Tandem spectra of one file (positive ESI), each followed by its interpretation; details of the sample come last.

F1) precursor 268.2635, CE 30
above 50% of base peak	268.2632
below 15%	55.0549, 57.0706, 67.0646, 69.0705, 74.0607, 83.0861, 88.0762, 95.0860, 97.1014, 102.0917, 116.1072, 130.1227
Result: Likely formula C17H33NO ([M+H]+, ion C17H34NO+).
Fragment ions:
- 55.0549 C4H7+
- 57.0706 C4H9+
- 69.0705 C5H9+
- 74.0607 C3H8NO+
- 83.0861 C6H11+
- 88.0762 C4H10NO+
- 95.0860 C7H11+
- 97.1014 C7H13+
- 102.0917 C5H12NO+
- 116.1072 C6H14NO+
- 130.1227 C7H16NO+
- 268.2632 C17H34NO+ precursor
Possible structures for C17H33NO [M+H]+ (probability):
- azacyclooctadecan-2-one, O=C1CCCCCCCCCCCCCCCCN1 0.21
- none of these 0.79

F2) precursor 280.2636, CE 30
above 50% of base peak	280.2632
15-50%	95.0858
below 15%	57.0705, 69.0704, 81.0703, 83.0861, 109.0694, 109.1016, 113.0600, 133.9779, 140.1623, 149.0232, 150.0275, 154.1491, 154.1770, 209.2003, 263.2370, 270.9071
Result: Ion formula C18H34NO+; adduct and structure open.
Fragment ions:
- 57.0705 C4H9+
- 69.0704 C5H9+
- 81.0703 C6H9+
- 83.0861 C6H11+
- 95.0858 C7H11+
- 109.1016 C8H13+
- 263.2370 C18H31O+
- 280.2632 C18H34NO+ precursor

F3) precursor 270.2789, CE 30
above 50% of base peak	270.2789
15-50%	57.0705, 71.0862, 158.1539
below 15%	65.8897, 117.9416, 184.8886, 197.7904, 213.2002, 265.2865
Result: Likely formula C17H35NO ([M+H]+, ion C17H36NO+).
Fragment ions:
- 57.0705 C4H9+
- 71.0862 C5H11+
- 158.1539 C9H20NO+
- 270.2789 C17H36NO+ precursor
Possible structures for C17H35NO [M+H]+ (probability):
- N,N-bis(2-ethylhexyl)formamide, CCCCC(CC)CN(C=O)CC(CC)CCCC 0.28
- N,N-dioctylformamide, CCCCCCCCN(C=O)CCCCCCCC 0.06
- N-octylnonanamide, CCCCCCCCNC(=O)CCCCCCCC 0.04
- none of these 0.62

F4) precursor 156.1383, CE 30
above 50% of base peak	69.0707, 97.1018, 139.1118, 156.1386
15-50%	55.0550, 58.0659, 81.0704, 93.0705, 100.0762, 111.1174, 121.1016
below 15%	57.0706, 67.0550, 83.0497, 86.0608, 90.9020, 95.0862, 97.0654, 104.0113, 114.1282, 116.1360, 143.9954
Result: Ion formula C9H18NO+; adduct and structure open.
Fragment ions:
- 55.0550 C4H7+
- 57.0706 C4H9+
- 58.0659 C3H8N+
- 67.0550 C5H7+
- 69.0707 C5H9+
- 81.0704 C6H9+
- 83.0497 C5H7O+
- 86.0608 C4H8NO+
- 93.0705 C7H9+
- 95.0862 C7H11+
- 97.0654 C6H9O+
- 97.1018 C7H13+
- 100.0762 C5H10NO+
- 111.1174 C8H15+
- 114.1282 C7H16N+
- 121.1016 C9H13+
- 139.1118 C9H15O+
- 156.1386 C9H18NO+ precursor

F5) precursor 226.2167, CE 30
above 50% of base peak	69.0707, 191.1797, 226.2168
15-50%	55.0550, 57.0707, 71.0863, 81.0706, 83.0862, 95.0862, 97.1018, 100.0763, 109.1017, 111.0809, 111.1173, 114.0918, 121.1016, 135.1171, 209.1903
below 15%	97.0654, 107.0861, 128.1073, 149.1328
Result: Ion formula C14H28NO+; adduct and structure open.
Fragment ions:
- 55.0550 C4H7+
- 57.0707 C4H9+
- 69.0707 C5H9+
- 71.0863 C5H11+
- 81.0706 C6H9+
- 83.0862 C6H11+
- 95.0862 C7H11+
- 97.0654 C6H9O+
- 97.1018 C7H13+
- 100.0763 C5H10NO+
- 107.0861 C8H11+
- 109.1017 C8H13+
- 111.0809 C7H11O+
- 111.1173 C8H15+
- 114.0918 C6H12NO+
- 121.1016 C9H13+
- 128.1073 C7H14NO+
- 149.1328 C11H17+
- 191.1797 C14H23+
- 209.1903 C14H25O+
- 226.2168 C14H28NO+ precursor

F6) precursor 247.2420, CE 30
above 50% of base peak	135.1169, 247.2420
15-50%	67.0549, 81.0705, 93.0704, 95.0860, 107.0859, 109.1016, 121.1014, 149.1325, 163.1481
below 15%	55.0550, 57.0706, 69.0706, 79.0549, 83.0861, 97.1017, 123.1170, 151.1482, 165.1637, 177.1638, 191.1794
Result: Ion formula C18H31+; adduct and structure open.
Fragment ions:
- 55.0550 C4H7+
- 57.0706 C4H9+
- 67.0549 C5H7+
- 69.0706 C5H9+
- 79.0549 C6H7+
- 81.0705 C6H9+
- 83.0861 C6H11+
- 93.0704 C7H9+
- 95.0860 C7H11+
- 97.1017 C7H13+
- 107.0859 C8H11+
- 109.1016 C8H13+
- 121.1014 C9H13+
- 123.1170 C9H15+
- 135.1169 C10H15+
- 149.1325 C11H17+
- 151.1482 C11H19+
- 163.1481 C12H19+
- 165.1637 C12H21+
- 177.1638 C13H21+
- 191.1794 C14H23+
- 247.2420 C18H31+ precursor

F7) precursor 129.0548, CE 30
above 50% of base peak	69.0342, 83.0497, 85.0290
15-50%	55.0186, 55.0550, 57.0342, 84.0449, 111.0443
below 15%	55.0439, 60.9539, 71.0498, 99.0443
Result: Ion formula C6H9O3+; adduct and structure open. Possibly formed in the source.
Fragment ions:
- 55.0186 C3H3O+
- 55.0550 C4H7+
- 57.0342 C3H5O+
- 69.0342 C4H5O+
- 71.0498 C4H7O+
- 83.0497 C5H7O+
- 85.0290 C4H5O2+
- 99.0443 C5H7O2+
- 111.0443 C6H7O2+

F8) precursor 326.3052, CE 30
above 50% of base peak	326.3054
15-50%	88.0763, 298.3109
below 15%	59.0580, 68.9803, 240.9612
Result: Ion formula C20H40NO2+; adduct and structure open.
Fragment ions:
- 88.0763 C4H10NO+
- 298.3109 C19H40NO+
- 326.3054 C20H40NO2+ precursor

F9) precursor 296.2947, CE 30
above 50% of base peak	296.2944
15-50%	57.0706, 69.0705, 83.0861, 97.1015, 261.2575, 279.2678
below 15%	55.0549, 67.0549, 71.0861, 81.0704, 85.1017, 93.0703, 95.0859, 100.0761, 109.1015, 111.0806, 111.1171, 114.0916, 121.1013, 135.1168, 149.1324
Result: Ion formula C19H38NO+; adduct and structure open. Likely class: Fatty Acyls.
Fragment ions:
- 55.0549 C4H7+
- 57.0706 C4H9+
- 67.0549 C5H7+
- 69.0705 C5H9+
- 71.0861 C5H11+
- 81.0704 C6H9+
- 83.0861 C6H11+
- 85.1017 C6H13+
- 93.0703 C7H9+
- 95.0859 C7H11+
- 97.1015 C7H13+
- 100.0761 C5H10NO+
- 109.1015 C8H13+
- 111.0806 C7H11O+
- 111.1171 C8H15+
- 114.0916 C6H12NO+
- 121.1013 C9H13+
- 135.1168 C10H15+
- 149.1324 C11H17+
- 296.2944 C19H38NO+ precursor

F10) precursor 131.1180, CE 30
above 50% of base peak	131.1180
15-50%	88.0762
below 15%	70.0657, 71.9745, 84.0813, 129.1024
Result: Likely formula C6H14N2O ([M+H]+, ion C6H15N2O+).
Fragment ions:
- 70.0657 C4H8N+
- 84.0813 C5H10N+
- 88.0762 C4H10NO+
- 131.1180 C6H15N2O+ precursor
Possible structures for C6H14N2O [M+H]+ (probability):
- 1-Piperazineethanol, OCCN1CCNCC1 0.14
- none of these 0.86

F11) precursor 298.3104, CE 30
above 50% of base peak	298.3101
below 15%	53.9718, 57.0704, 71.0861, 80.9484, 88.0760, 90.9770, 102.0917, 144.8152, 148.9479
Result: Ion formula C19H40NO+; adduct and structure open.
Fragment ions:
- 57.0704 C4H9+
- 71.0861 C5H11+
- 88.0760 C4H10NO+
- 102.0917 C5H12NO+
- 298.3101 C19H40NO+ precursor
Possible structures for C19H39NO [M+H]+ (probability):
- 4-pentadecylmorpholine, CCCCCCCCCCCCCCCN1CCOCC1 0.21
- none of these 0.79

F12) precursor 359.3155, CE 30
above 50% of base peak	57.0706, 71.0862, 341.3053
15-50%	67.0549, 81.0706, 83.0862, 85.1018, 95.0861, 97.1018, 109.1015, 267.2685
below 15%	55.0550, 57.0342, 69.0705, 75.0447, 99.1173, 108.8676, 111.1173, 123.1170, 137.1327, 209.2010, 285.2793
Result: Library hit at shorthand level: MG 18:0 | C21H42O4 | [M+H]+. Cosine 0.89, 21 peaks.
Fragment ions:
- 55.0550 C4H7+
- 57.0342 C3H5O+
- 57.0706 C4H9+
- 67.0549 C5H7+
- 69.0705 C5H9+
- 71.0862 C5H11+
- 75.0447 C3H7O2+
- 81.0706 C6H9+
- 83.0862 C6H11+
- 85.1018 C6H13+
- 95.0861 C7H11+
- 97.1018 C7H13+
- 99.1173 C7H15+
- 109.1015 C8H13+
- 111.1173 C8H15+
- 123.1170 C9H15+
- 137.1327 C10H17+
- 267.2685 C18H35O+
- 285.2793 C18H37O2+
- 341.3053 C21H41O3+

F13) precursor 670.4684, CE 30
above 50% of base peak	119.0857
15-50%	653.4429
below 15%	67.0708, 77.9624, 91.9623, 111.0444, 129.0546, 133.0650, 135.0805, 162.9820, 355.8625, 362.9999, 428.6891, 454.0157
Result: Tentative composition C40H64NO7+.
Fragment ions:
- 119.0857 C9H11+
- 653.4429 C40H61O7+

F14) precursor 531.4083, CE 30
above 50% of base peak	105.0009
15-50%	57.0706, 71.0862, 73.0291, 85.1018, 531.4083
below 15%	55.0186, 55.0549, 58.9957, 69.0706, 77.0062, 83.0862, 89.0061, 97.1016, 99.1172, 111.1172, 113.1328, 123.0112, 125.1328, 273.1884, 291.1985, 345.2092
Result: Level 3: C30H58O5S | [M+H]+ | CCCCCCCCCCCCOC(=O)CCSCCC(=O)OCCCCCCC(O)CCCCC or isomer The spectrum does not place double bonds or branches. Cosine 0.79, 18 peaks.
Fragment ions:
- 71.0862 C5H11+
- 73.0291 C3H5O2+
- 77.0062 C2H5OS+
- 83.0862 C6H11+
- 85.1018 C6H13+
- 89.0061 C3H5OS+
- 97.1016 C7H13+
- 99.1172 C7H15+
- 105.0009 C3H5O2S+
- 111.1172 C8H15+
- 113.1328 C8H17+
- 123.0112 C3H7O3S+
- 125.1328 C9H17+
- 273.1884 C15H29O2S+
- 531.4083 C30H59O5S+ precursor

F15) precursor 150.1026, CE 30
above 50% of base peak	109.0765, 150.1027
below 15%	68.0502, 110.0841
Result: Ion formula C8H12N3+; adduct and structure open.
Fragment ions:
- 68.0502 C4H6N+
- 109.0765 C6H9N2+
- 150.1027 C8H12N3+ precursor
